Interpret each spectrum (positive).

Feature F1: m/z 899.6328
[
871.1872 [4]
870.9485 [3]
852.1966 [3]
715.5120 [3]
451.3246 [16]
450.3255 [67] = C26H44NO5+
433.3150 [9]
432.3128 [25] = C26H42NO4+
416.3090 [4]
415.3067 [33]
414.3031 [100]
340.2775 [4]
339.2681 [6]
277.1201 [3]
245.2669 [3]
211.1479 [4] = C16H19+
136.0761 [5] = C8H10NO+
130.0698 [3]
]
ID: Ion formula C52H87N2O10+; adduct and structure open. Likely class: Steroids and steroid derivatives. Observed at 3.8 min.
Possible structures for C26H43NO5 [2M+H]+ (probability): Glycoursodeoxycholic acid, CC(CCC(=O)NCC(=O)O)C1CCC2C3C(O)CC4CC(O)CCC4(C)C3CCC12C (30%); glycodeoxycholic acid, CC(CCC(=O)NCC(=O)O)C1CCC2C3CCC4CC(O)CCC4(C)C3CC(O)C12C (6%); Glycohyodeoxycholic acid, CC(CCC(=O)NCC(=O)O)C1CCC2C3CC(O)C4CC(O)CCC4(C)C3CCC12C (5%); something else (59%)

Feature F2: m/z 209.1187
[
209.1177 [100] = C12H17O3+ precursor
163.1123 [8] = C11H15O+ loss of CH2O2
153.0561 [25] = C8H9O3+ loss of C4H8
139.0404 [29] = C7H7O3+ loss of C5H10
135.0446 [18] = C8H7O2+ loss of C4H10O
123.0433 [10] = C7H7O2+ loss of C5H10O
121.1011 [10] = C9H13+ loss of C3H4O3
84.9576 [5]
]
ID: Ion formula C12H17O3+; adduct and structure open. Observed at 3.8 min.

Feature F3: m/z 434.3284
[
417.3226 [39]
416.3174 [100] = C26H42NO3+ loss of H2O
341.2853 [23] = C24H37O+ loss of C2H7NO3
323.2744 [23] = C24H35+ loss of C2H9NO4
312.0855 [5]
306.2037 [5]
279.2000 [5]
276.1942 [6]
241.2079 [5]
229.1935 [5]
220.1708 [5]
199.1499 [8]
187.1488 [6]
173.1335 [5]
161.1361 [6]
135.1165 [4]
121.1027 [7]
76.0394 [14] = C2H6NO2+
]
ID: Formula C26H43NO4, ion [M+H]+. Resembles Glycolithocholic acid (CC(CCC(=O)NCC(=O)O)C1CCC2C3CCC4CC(O)CCC4(C)C3CCC12C) but not peak for peak; possibly an isomer. Observed at 4.2 min.

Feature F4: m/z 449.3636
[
449.3651 [10] = C28H49O4+ precursor
447.3483 [86]
447.2429 [11]
431.3514 [31] = C28H47O3+ loss of H2O
430.3470 [10]
414.3405 [10]
413.3414 [20] = C28H45O2+ loss of 2 H2O
411.3271 [22]
405.3739 [12] = C27H49O2+ loss of CO2
404.3656 [44]
403.3601 [100] = C27H47O2+ loss of CH2O2
389.3561 [10]
301.2492 [14] = C21H33O+ loss of C7H16O3
291.2332 [10] = C19H31O2+ loss of C9H18O2
233.0360 [10]
187.1496 [17] = C14H19+
161.1375 [18]
107.0878 [14]
]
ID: Ion formula C28H49O4+; adduct and structure open. Observed at 5.4 min.

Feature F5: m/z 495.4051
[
493.3772 [47]
493.3265 [31]
478.3985 [39]
477.3951 [97] = C30H53O4+ loss of H2O
459.3863 [85] = C30H51O3+ loss of 2 H2O
442.3758 [24]
441.3738 [100] = C30H49O2+ loss of 3 H2O
433.4044 [24] = C29H53O2+ loss of CH2O3
415.3613 [32] = C28H47O2+ loss of C2H8O3
320.2720 [20]
317.2523 [51]
307.2640 [25] = C20H35O2+ loss of C10H20O3
195.1399 [19] = C12H19O2+
186.9501 [20]
167.1429 [19] = C11H19O+
163.1560 [22]
153.1651 [21] = C11H21+
125.1359 [28]
]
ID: Ion formula probably C30H55O5+. Observed at 5.6 min.

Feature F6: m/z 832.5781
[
832.5723 [61]
830.5609 [8]
829.5495 [6]
776.6015 [8]
774.5092 [18] = C42H74NNaO8P+ loss of C4H10
773.5092 [7] = C43H75NaO8P+ loss of C3H9N
650.5295 [17]
649.5140 [37]
627.5272 [7]
626.8571 [7]
581.5032 [7]
473.9734 [6]
226.9531 [30]
216.9242 [9]
184.0749 [100]
177.0527 [7]
146.9810 [33] = C2H5NaO4P+
86.0952 [6] = C5H12N+
]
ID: Ion formula C46H84NNaO8P+; adduct and structure open. This ion alone may not settle the call. Observed at 7.5 min.

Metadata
Organism or sample type: Homo sapiens
Mass spectrometer: maXis
Preparation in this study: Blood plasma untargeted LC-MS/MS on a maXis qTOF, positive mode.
Method: LC-MS/MS positive mode maXis
Time: 360 min after dosing
Clinical group: after antibiotics
Treatment: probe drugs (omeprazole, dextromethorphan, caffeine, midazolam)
Material: blood plasma
Title: INN - Drug Metabolism Blood
Tags: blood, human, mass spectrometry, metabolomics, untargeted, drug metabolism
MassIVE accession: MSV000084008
